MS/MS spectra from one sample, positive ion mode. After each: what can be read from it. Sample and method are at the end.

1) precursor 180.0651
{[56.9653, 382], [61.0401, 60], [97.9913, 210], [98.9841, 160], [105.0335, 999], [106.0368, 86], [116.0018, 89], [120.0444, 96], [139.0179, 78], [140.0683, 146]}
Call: The ion is C9H10NO3+. Class: Benzene and substituted derivatives. Eluted at 203 s.
Annotated peaks: 105.0335 C7H5O+; 120.0444 C7H6NO+

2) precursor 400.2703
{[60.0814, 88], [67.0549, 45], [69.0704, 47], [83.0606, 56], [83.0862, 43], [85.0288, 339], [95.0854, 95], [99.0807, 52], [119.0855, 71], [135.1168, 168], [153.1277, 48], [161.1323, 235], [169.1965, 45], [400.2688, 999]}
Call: CAR 14:2;O2, C21H37NO6, [M+H]+; acylcarnitine by its class-specific fragments. Eluted at 203 s.
Annotated peaks: 60.0814 C3H10N+; 67.0549 C5H7+; 69.0704 C5H9+; 83.0862 C6H11+; 85.0288 C4H5O2+; 95.0854 C7H11+; 99.0807 C6H11O+; 119.0855 C9H11+; 135.1168 C10H15+; 153.1277 C10H17O+; 161.1323 C12H17+; 400.2688 precursor

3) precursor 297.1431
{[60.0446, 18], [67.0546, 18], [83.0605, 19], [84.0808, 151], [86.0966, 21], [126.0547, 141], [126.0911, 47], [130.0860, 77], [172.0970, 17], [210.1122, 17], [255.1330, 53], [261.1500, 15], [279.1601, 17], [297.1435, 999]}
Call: C14H21N2O5+; most likely C14H20N2O5 as [M+H]+. No structure assigned. Class: Carboxylic acids and derivatives. Eluted at 204 s.
Candidates, with the chance of each: CC(=O)NC(CCCCn1ccc(=O)c(O)c1C)C(=O)O as [M+H]+ (in silico): 0.07; CC(=O)NC(CCCC[n+]1cc(O)cc(CO)c1)C(=O)O as [M]+: 0.06; CC(=O)NC(CCCCn1cc(O)c(=O)cc1C)C(=O)O as [M+H]+ (in silico): 0.05; not listed: 0.82
Annotated peaks: 60.0446 C2H6NO+; 67.0546 C5H7+; 83.0605 C4H7N2+; 84.0808 C5H10N+; 86.0966 C5H12N+; 126.0547 C6H8NO2+; 126.0911 C7H12NO+; 130.0860 C6H12NO2+; 172.0970 C8H14NO3+; 210.1122 C11H16NO3+; 255.1330 C12H19N2O4+; 297.1435 precursor

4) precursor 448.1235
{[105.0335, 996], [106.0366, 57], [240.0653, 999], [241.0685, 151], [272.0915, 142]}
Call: C21H22NO10+; most likely C21H21NO10 as [M+H]+. No structure assigned. Eluted at 206 s.
Annotated peaks: 105.0335 C7H5O+; 240.0653 C14H10NO3+; 272.0915 C15H14NO4+

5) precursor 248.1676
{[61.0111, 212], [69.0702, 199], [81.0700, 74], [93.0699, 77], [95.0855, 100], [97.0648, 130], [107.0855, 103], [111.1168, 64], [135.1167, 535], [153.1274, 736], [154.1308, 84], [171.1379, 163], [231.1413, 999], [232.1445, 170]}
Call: The ion is C12H26NO2S+. Eluted at 207 s.
Annotated peaks: 61.0111 C2H5S+; 69.0702 C5H9+; 81.0700 C6H9+; 93.0699 C7H9+; 95.0855 C7H11+; 97.0648 C6H9O+; 107.0855 C8H11+; 111.1168 C8H15+; 135.1167 C10H15+; 153.1274 C10H17O+; 171.1379 C10H19O2+; 231.1413 C12H23O2S+

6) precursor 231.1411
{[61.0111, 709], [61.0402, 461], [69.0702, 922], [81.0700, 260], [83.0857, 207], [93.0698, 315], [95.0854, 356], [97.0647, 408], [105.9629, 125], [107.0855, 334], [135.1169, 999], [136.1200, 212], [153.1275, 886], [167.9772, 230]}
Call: The ion is C12H23O2S+. Eluted at 208 s.
Annotated peaks: 61.0111 C2H5S+; 69.0702 C5H9+; 81.0700 C6H9+; 83.0857 C6H11+; 93.0698 C7H9+; 95.0854 C7H11+; 97.0647 C6H9O+; 107.0855 C8H11+; 135.1169 C10H15+; 153.1275 C10H17O+

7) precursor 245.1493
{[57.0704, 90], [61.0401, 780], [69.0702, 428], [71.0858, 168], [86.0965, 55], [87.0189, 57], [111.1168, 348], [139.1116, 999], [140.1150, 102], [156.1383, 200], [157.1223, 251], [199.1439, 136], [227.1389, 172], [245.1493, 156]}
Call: The ion is C11H21N2O4+. Class: Carboxylic acids and derivatives. Eluted at 214 s.
Annotated peaks: 57.0704 C4H9+; 69.0702 C5H9+; 71.0858 C5H11+; 86.0965 C5H12N+; 87.0189 C2H3N2O2+; 111.1168 C8H15+; 139.1116 C9H15O+; 156.1383 C9H18NO+; 157.1223 C9H17O2+; 199.1439 C10H19N2O2+; 227.1389 C11H19N2O3+; 245.1493 precursor

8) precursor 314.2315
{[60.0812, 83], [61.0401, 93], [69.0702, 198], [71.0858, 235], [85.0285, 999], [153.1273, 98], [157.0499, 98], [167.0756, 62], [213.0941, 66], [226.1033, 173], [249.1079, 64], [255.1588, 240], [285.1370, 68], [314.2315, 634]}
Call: Level 3: CAR 10:1 | C17H31NO4 | [M+H]+. Eluted at 214 s.
Annotated peaks: 60.0812 C3H10N+; 69.0702 C5H9+; 71.0858 C5H11+; 85.0285 C4H5O2+; 153.1273 C10H17O+; 157.0499 C7H9O4+; 255.1588 C14H23O4+; 314.2315 precursor

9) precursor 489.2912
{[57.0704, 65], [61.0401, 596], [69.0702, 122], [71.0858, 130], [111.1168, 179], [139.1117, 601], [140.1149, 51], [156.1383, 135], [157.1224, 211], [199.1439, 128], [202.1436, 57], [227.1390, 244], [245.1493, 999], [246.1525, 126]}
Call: The ion is C22H41N4O8+. Class: Carboxylic acids and derivatives. Eluted at 215 s.
Annotated peaks: 57.0704 C4H9+; 69.0702 C5H9+; 71.0858 C5H11+; 111.1168 C8H15+; 139.1117 C9H15O+; 156.1383 C9H18NO+; 157.1224 C9H17O2+; 199.1439 C10H19N2O2+; 202.1436 C10H20NO3+; 227.1390 C11H19N2O3+; 245.1493 C11H21N2O4+

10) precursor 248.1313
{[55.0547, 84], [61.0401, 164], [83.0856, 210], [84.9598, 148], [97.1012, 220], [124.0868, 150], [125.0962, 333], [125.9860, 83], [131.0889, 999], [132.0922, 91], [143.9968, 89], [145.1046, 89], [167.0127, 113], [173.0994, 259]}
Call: The ion is C11H22NO3S+. Eluted at 217 s.
Annotated peaks: 55.0547 C4H7+; 83.0856 C6H11+; 97.1012 C7H13+; 125.0962 C8H13O+; 131.0889 C7H15S+; 145.1046 C8H17S+; 173.0994 C9H17OS+

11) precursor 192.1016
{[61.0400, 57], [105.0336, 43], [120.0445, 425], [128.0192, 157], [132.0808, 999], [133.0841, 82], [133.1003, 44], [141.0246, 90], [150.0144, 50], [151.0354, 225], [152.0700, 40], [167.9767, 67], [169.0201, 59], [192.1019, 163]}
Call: The ion is C11H14NO2+. Eluted at 218 s.
Annotated peaks: 105.0336 C7H5O+; 120.0445 C7H6NO+; 132.0808 C9H10N+; 133.1003 C10H13+; 152.0700 C8H10NO2+; 192.1019 precursor

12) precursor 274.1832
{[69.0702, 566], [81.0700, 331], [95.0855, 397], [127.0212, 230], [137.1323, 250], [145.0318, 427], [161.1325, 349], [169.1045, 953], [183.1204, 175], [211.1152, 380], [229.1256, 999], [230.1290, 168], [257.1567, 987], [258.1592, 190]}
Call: The ion is C14H28NO2S+. Eluted at 225 s.
Annotated peaks: 69.0702 C5H9+; 81.0700 C6H9+; 95.0855 C7H11+; 127.0212 C6H7OS+; 137.1323 C10H17+; 145.0318 C6H9O2S+; 161.1325 C12H17+; 169.1045 C10H17S+; 183.1204 C11H19S+; 211.1152 C12H19OS+; 229.1256 C12H21O2S+; 257.1567 C14H25O2S+

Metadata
Sample origin: Rattus norvegicus
MS platform: Q Exactive
Preparation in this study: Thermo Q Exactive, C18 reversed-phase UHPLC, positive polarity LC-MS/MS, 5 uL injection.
Material: urine
Method: C18 RP-UHPLC, Q Exactive, positive mode
